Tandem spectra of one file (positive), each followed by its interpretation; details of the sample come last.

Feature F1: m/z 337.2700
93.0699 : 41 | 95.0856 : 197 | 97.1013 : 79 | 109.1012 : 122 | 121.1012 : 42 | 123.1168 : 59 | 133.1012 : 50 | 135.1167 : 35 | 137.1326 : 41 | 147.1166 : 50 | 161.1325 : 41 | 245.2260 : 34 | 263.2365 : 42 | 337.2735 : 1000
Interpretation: Ion formula C21H37O3+; adduct and structure open. Confidence 1.00. It comes off at 46.1 min.
Peaks:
337.2735 precursor
263.2365 C18H31O+ (C3H6O2 lost)
245.2260 C18H29+ (C3H8O3 lost)
161.1325 C12H17+ (C9H20O3 lost)
147.1166 C11H15+ (C10H22O3 lost)
137.1326 C10H17+
135.1167 C10H15+
133.1012 C10H13+
123.1168 C9H15+
121.1012 C9H13+
109.1012 C8H13+
97.1013 C7H13+
95.0856 C7H11+
93.0699 C7H9+

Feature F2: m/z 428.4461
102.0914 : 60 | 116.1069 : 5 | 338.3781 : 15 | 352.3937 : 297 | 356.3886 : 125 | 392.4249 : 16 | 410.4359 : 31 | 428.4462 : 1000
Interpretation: Ion formula C27H58NO2+; adduct and structure open. Confidence 0.97. It comes off at 48.0 min.
Peaks:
428.4462 precursor
410.4359 C27H56NO+ (H2O lost)
392.4249 C27H54N+ (2 H2O lost)
356.3886 C23H50NO+ (C4H8O lost)
352.3937 C24H50N+ (C3H8O2 lost)
338.3781 C23H48N+ (C4H10O2 lost)
102.0914 C5H12NO+

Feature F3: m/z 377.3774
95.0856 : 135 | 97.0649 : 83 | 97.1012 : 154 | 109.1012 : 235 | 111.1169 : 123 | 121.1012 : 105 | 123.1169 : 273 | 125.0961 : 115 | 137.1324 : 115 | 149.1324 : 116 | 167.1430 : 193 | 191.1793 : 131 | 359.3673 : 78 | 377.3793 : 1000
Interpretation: Ion formula probably C26H49O+. Confidence 0.81. It comes off at 48.5 min.
Peaks:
377.3793 precursor
359.3673 C26H47+ (H2O lost)
191.1793 C14H23+ (C12H26O lost)
167.1430 C11H19O+
149.1324 C11H17+
137.1324 C10H17+
125.0961 C8H13O+
123.1169 C9H15+
121.1012 C9H13+
111.1169 C8H15+
109.1012 C8H13+
97.1012 C7H13+
97.0649 C6H9O+
95.0856 C7H11+

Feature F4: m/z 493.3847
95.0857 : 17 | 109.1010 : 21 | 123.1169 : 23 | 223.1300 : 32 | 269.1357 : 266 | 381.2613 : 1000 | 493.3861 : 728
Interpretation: C28H54NaO5+; most likely C28H54O5 as [M+Na]+. No structure assigned. Confidence 0.96. It comes off at 54.3 min.
Ranked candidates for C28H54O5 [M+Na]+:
dioctyl 2-(8-hydroxyoctyl)-2-methylpropanedioate, CCCCCCCCOC(=O)C(C)(CCCCCCCCO)C(=O)OCCCCCCCC 0.05
2-ethylhexyl 6-[6-(2-ethylhexoxy)-6-oxohexoxy]hexanoate, CCCCC(CC)COC(=O)CCCCCOCCCCCC(=O)OCC(CC)CCCC 0.05
not listed 0.90
Peaks:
493.3861 precursor
381.2613 C20H38NaO5+ (C8H16 lost)
269.1357 C12H22NaO5+

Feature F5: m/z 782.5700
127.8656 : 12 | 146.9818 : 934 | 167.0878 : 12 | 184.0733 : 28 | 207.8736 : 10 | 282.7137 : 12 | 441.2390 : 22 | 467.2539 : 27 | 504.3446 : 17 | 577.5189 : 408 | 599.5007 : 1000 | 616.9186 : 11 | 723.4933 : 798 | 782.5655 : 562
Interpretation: Lipid PC 34:1 (C42H82NO8P, [M+Na]+); chains and positions are not fixed. Confidence 0.97. It comes off at 55.9 min.
Peaks:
782.5655 precursor
723.4933 C39H73NaO8P+ (C3H9N lost)
146.9818 C2H5NaO4P+

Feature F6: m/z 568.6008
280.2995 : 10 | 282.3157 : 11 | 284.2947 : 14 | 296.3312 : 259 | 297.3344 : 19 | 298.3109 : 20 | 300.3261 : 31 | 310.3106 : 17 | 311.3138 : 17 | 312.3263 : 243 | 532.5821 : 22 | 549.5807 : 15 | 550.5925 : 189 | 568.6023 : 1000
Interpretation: C37H78NO2+; most likely C37H77NO2 as [M+H]+. No structure assigned. Confidence 0.86. It comes off at 57.6 min.
Ranked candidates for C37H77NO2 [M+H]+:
1-[2-hydroxyoctadecyl(methyl)amino]octadecan-2-ol, CCCCCCCCCCCCCCCCC(O)CN(C)CC(O)CCCCCCCCCCCCCCCC 0.41
CCCCCCCCCCCCCCCCCC[N+](C)([O-])CC(O)CCCCCCCCCCCCCCCC (in silico) 0.06
not listed 0.53
Peaks:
568.6023 precursor
550.5925 C37H76NO+ (H2O lost)
532.5821 C37H74N+ (2 H2O lost)
312.3263 C20H42NO+
310.3106 C20H40NO+
300.3261 C19H42NO+
298.3109 C19H40NO+
296.3312 C20H42N+
284.2947 C18H38NO+
282.3157 C19H40N+
280.2995 C19H38N+

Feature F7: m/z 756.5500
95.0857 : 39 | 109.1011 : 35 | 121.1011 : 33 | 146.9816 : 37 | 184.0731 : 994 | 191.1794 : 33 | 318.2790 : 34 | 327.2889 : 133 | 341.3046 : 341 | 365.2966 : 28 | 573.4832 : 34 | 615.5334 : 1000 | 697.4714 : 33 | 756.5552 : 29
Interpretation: Ion formula C42H79NO8P+; adduct and structure open. Class: Glycerophospholipids. Confidence 1.00. It comes off at 58.0 min.
Peaks:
756.5552 precursor
615.5334 C40H71O4+ (C2H8NO4P lost)
341.3046 C21H41O3+
327.2889 C20H39O3+
184.0731 C5H15NO4P+

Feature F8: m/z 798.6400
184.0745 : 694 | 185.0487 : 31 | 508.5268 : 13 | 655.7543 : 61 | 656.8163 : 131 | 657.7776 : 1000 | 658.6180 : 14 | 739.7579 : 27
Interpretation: Level 3: PC O-38:3 | C46H88NO7P | [M+H]+. It comes off at 59.0 min.

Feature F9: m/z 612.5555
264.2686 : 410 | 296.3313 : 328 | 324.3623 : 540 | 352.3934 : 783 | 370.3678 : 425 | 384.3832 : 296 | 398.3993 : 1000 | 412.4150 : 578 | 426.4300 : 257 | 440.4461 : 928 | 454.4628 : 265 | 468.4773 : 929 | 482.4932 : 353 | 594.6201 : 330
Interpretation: Ion formula C37H74NO5+; adduct and structure open. Confidence 1.00. It comes off at 61.8 min.
Peaks:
482.4932 C31H64NO2+ (C6H10O3 lost)
468.4773 C30H62NO2+ (C7H12O3 lost)
454.4628 C29H60NO2+ (C8H14O3 lost)
440.4461 C28H58NO2+ (C9H16O3 lost)
426.4300 C27H56NO2+ (C10H18O3 lost)
412.4150 C26H54NO2+
398.3993 C25H52NO2+
384.3832 C24H50NO2+
370.3678 C23H48NO2+
352.3934 C24H50N+
324.3623 C22H46N+
296.3313 C20H42N+
264.2686 C18H34N+

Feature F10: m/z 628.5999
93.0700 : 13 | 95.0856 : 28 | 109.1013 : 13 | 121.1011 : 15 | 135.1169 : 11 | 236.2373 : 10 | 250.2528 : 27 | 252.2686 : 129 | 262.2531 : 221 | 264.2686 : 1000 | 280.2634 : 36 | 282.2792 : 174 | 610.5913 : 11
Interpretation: Ion formula C42H78NO2+; adduct and structure open. Confidence 0.99. It comes off at 62.7 min.
Peaks:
282.2792 C18H36NO+
264.2686 C18H34N+
262.2531 C18H32N+
252.2686 C17H34N+

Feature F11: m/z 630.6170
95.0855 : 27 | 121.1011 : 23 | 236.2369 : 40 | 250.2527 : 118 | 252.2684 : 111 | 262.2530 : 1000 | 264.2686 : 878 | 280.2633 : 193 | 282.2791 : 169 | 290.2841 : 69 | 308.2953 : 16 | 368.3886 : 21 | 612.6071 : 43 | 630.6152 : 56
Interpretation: Level 3: Cer 42:2;O2 | C42H81NO3 | [M+H-H2O]+. It comes off at 64.8 min.
Peaks:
630.6152 precursor
612.6071 C42H78NO+ (H2O lost)
290.2841 C20H36N+
282.2791 C18H36NO+
280.2633 C18H34NO+
264.2686 C18H34N+
262.2530 C18H32N+
252.2684 C17H34N+
250.2527 C17H32N+

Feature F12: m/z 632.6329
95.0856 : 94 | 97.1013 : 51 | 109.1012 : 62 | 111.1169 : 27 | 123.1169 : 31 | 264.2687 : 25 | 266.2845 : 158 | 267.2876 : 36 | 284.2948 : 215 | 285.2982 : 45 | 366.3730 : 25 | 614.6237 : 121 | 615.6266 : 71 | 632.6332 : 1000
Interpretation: Ion formula C42H82NO2+; adduct and structure open. Confidence 0.99. It comes off at 65.1 min.
Peaks:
632.6332 precursor
614.6237 C42H80NO+ (H2O lost)
366.3730 C24H48NO+
284.2948 C18H38NO+
266.2845 C18H36N+
264.2687 C18H34N+
123.1169 C9H15+
111.1169 C8H15+
109.1012 C8H13+
97.1013 C7H13+
95.0856 C7H11+

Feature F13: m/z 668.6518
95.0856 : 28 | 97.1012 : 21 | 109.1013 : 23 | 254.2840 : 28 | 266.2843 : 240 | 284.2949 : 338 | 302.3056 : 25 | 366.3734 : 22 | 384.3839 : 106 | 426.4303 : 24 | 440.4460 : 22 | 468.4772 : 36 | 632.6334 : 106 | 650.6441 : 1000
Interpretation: C42H86NO4+; most likely C42H85NO4 as [M+H]+. No structure assigned. Confidence 1.00. It comes off at 65.8 min.
Peaks:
650.6441 C42H84NO3+ (H2O lost)
632.6334 C42H82NO2+ (2 H2O lost)
384.3839 C24H50NO2+
284.2949 C18H38NO+
266.2843 C18H36N+

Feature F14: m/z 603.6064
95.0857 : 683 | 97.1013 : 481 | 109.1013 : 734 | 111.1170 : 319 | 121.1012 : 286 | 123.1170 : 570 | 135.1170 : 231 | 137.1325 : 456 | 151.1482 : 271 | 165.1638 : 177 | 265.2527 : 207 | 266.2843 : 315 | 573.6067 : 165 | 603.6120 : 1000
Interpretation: Formula only (level 4): ion C41H79O2+; adduct uncertain. It comes off at 65.8 min.
Peaks:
603.6120 precursor
265.2527 C18H33O+
165.1638 C12H21+
151.1482 C11H19+
137.1325 C10H17+
135.1170 C10H15+
123.1170 C9H15+
121.1012 C9H13+
111.1170 C8H15+
109.1013 C8H13+
97.1013 C7H13+
95.0857 C7H11+

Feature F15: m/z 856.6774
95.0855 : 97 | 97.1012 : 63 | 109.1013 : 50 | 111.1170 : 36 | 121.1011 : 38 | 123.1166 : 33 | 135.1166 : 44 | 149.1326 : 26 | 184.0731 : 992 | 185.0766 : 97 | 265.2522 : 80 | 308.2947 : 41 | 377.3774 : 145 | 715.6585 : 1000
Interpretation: Ion formula C49H95NO8P+; adduct and structure open. Confidence 0.99. It comes off at 66.2 min.
Peaks:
715.6585 C47H87O4+ (C2H8NO4P lost)
377.3774 C26H49O+
308.2947 C20H38NO+
265.2522 C18H33O+
184.0731 C5H15NO4P+
135.1166 C10H15+
109.1013 C8H13+
97.1012 C7H13+
95.0855 C7H11+

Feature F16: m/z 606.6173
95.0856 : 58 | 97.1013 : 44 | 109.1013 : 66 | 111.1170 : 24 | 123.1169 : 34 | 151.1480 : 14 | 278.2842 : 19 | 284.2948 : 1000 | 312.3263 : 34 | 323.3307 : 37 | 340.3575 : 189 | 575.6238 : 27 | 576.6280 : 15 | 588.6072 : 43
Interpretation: Ion formula probably C40H80NO2+. Confidence 0.80. It comes off at 66.5 min.
Peaks:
588.6072 C40H78NO+ (H2O lost)
340.3575 C22H46NO+
284.2948 C18H38NO+
109.1013 C8H13+
97.1013 C7H13+
95.0856 C7H11+

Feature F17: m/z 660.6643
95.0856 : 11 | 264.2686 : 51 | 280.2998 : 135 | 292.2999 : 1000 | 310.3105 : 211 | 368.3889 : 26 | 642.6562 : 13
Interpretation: Ion formula C44H86NO2+; adduct and structure open. Confidence 1.00. It comes off at 67.3 min.
Peaks:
310.3105 C20H40NO+
292.2999 C20H38N+
280.2998 C19H38N+
264.2686 C18H34N+

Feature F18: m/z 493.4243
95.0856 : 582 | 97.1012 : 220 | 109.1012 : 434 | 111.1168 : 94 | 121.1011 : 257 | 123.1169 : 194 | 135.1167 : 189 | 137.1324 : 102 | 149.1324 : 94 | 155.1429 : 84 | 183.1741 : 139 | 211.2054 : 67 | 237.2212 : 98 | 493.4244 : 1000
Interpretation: C31H57O4+; most likely C31H58O5 as [M+H-H2O]+. No structure assigned. Confidence 0.95. It comes off at 69.0 min.
Peaks:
493.4244 precursor
237.2212 C16H29O+
211.2054 C14H27O+
183.1741 C12H23O+
155.1429 C10H19O+
149.1324 C11H17+
137.1324 C10H17+
135.1167 C10H15+
123.1169 C9H15+
121.1011 C9H13+
111.1168 C8H15+
109.1012 C8H13+
97.1012 C7H13+
95.0856 C7H11+

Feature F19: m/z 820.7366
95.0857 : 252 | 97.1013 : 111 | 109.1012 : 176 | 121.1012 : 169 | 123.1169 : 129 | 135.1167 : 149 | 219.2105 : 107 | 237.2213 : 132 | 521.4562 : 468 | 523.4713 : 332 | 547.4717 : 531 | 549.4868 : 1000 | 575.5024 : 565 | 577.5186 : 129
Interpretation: triacylglycerol; TG 48:2; C51H94O6; [M+NH4]+. Only the total of carbons and double bonds is known. It comes off at 70.1 min.
Peaks:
577.5186 C37H69O4+
575.5024 C37H67O4+
549.4868 C35H65O4+
547.4717 C35H63O4+
523.4713 C33H63O4+
521.4562 C33H61O4+
237.2213 C16H29O+
219.2105 C16H27+
135.1167 C10H15+
123.1169 C9H15+
121.1012 C9H13+
109.1012 C8H13+
97.1013 C7H13+
95.0857 C7H11+

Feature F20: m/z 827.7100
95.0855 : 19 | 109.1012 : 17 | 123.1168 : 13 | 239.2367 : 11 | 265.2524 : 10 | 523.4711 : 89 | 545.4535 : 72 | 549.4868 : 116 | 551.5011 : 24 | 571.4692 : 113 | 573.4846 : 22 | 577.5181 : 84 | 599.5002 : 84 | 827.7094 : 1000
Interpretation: C51H96NaO6+; most likely C51H96O6 as [M+Na]+. No structure assigned. Confidence 0.98. It comes off at 70.7 min.
Peaks:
827.7094 precursor
599.5002 C37H68NaO4+
571.4692 C35H64NaO4+
265.2524 C18H33O+
239.2367 C16H31O+
123.1168 C9H15+
109.1012 C8H13+
95.0855 C7H11+

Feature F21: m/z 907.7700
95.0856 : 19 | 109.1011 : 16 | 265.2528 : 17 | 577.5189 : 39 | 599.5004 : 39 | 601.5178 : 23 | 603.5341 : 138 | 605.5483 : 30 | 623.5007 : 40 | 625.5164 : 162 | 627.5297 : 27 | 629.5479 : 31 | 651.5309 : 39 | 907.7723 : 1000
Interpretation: C57H104NaO6+; most likely C57H104O6 as [M+Na]+. No structure assigned. Class: Glycerolipids. Confidence 0.94. It comes off at 71.7 min.
Peaks:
907.7723 precursor
651.5309 C41H72NaO4+
627.5297 C39H72NaO4+
623.5007 C39H68NaO4+
265.2528 C18H33O+
109.1011 C8H13+
95.0856 C7H11+

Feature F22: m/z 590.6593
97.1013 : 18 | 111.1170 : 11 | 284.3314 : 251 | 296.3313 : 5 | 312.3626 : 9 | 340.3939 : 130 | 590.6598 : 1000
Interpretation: Ion formula C41H84N+; adduct and structure open. Class: Organonitrogen compounds. Confidence 0.94. It comes off at 76.1 min.
Ranked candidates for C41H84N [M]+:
[(Z)-docos-13-enyl]-heptadecyl-dimethylazanium, CCCCCCCCC=CCCCCCCCCCCCC[N+](C)(C)CCCCCCCCCCCCCCCCC 0.20
not listed 0.80
Peaks:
590.6598 precursor
340.3939 C23H50N+
284.3314 C19H42N+
111.1170 C8H15+
97.1013 C7H13+

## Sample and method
Organism or sample type: Homo sapiens
Instrument: LTQ Orbitrap Velos
This injection: time: 12 h; method: lipidomics LC-MS/MS positive mode, HSS T3 column, LTQ Orbitrap Velos; treatment: mock infection; material: primary human airway epithelial cells
Dataset: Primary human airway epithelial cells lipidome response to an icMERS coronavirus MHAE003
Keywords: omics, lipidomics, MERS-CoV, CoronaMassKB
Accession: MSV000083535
